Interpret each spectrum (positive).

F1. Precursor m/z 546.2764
<5%: 408.2489, 407.2462, 306.2191, 277.2202, 163.0767, 85.0302. 5-30%: 467.3207, 305.2109 [C19H29O3+], 123.0439 [C7H7O2+]. >30%: 466.3174 [C26H44NO6+].
Assignment: C26H44NO9S+; most likely C26H43NO9S as [M+H]+. No structure assigned. RT 300 s.
Structure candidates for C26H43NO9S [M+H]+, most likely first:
  C[N+](C)(C)CC(CC(=O)[O-])OC(=O)CCCCCCCCCCCCc1cc(O)cc(OS(=O)(=O)O)c1 (in silico) 22%
  not listed 78%

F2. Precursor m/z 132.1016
5-30%: 122.0182, 115.9623, 90.9463, 87.0994. >30%: 132.1030 [precursor], 86.0966 [C5H12N+].
Assignment: C6H14NO2+; most likely C6H13NO2 as [M+H]+. No structure assigned. Class: Carboxylic acids and derivatives. RT 301 s.
Structure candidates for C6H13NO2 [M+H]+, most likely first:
  Leucine, CC(C)CC(N)C(=O)O 34%
  Isoleucine, CCC(C)C(N)C(=O)O 3%
  not listed 63%

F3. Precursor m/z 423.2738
<5%: 389.2699, 370.2478, 353.2416, 342.2523, 341.2160, 247.1669, 197.1341 [C15H17+], 187.1104 [C13H15O+], 171.1132, 153.0912 [C9H13O2+], 131.0867 [C10H11+]. 5-30%: 387.2567, 371.2611, 369.2483, 359.2559 [C23H35O3+], 352.2331, 351.2312 [C24H31O2+], 341.2501 [C23H33O2+], 331.2705, 323.2386 [C23H31O+], 305.2310 [C16H33O5+], 205.1227 [C13H17O2+], 199.1457, 195.1393 [C12H19O2+], 181.1235 [C11H17O2+], 159.1187, 149.1373, 147.1203, 145.1010 [C11H13+], 135.1149, 130.0691, 95.0860 [C7H11+], 93.0679. >30%: 423.2734 [precursor], 406.2682, 405.2646 [C24H37O5+].
Assignment: C24H39O6+; most likely C24H38O6 as [M+H]+. No structure assigned. RT 306 s.

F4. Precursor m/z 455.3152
<5%: 439.3170, 410.3124, 199.1473 [C15H19+], 197.1320 [C15H17+], 171.1158 [C13H15+], 119.0850 [C9H11+], 95.0850 [C7H11+]. 5-30%: 438.3086, 426.3082, 425.3041 [C28H41O3+], 419.2968 [C29H39O2+], 409.3097 [C28H41O2+], 391.2973 [C28H39O+], 343.2256 [C22H31O3+], 289.1775 [C18H25O3+], 275.1628 [C17H23O3+], 261.1471 [C16H21O3+], 205.1574 [C14H21O+], 203.1429 [C14H19O+], 201.1635 [C15H21+], 193.1571, 189.1617, 187.1482 [C14H19+], 185.1326 [C14H17+], 175.1478 [C13H19+], 173.1315 [C13H17+], 163.1480 [C12H19+], 161.1333 [C12H17+], 159.1167 [C12H15+], 157.0998, 149.1316 [C11H17+], 145.1003 [C11H13+], 135.1163 [C10H15+], 133.1020 [C10H13+]. >30%: 455.3148 [precursor], 437.3044 [C29H41O3+].
Assignment: Composition C29H43O4+; not identified further. RT 315 s.

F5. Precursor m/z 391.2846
<5%: 373.1862, 354.2570, 353.2432, 337.2578, 247.1716, 225.1654, 217.1589 [C15H21O+], 215.1810, 214.1647, 193.1209 [C12H17O2+], 171.1178, 148.1197. 5-30%: 391.2871 [precursor], 389.3082, 389.2715, 374.2747, 372.2608, 371.2593, 356.2692, 261.1826, 245.1511, 231.1760 [C16H23O+], 223.1670, 213.1620, 207.1377 [C13H19O2+], 185.1324 [C14H17+], 161.1349, 159.1184, 157.0986, 147.1158 [C11H15+], 145.1031, 133.1012 [C10H13+], 131.0855 [C10H11+], 119.0857 [C9H11+]. >30%: 373.2733 [C24H37O3+], 355.2635 [C24H35O2+].
Assignment: Composition C24H39O4+; not identified further. Class: Steroids and steroid derivatives. RT 315 s.

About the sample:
Source: Mus musculus
MS platform: Bruker impact HD (Q-TOF)
Material: cecum
Time: embryonic day 17.5
Title: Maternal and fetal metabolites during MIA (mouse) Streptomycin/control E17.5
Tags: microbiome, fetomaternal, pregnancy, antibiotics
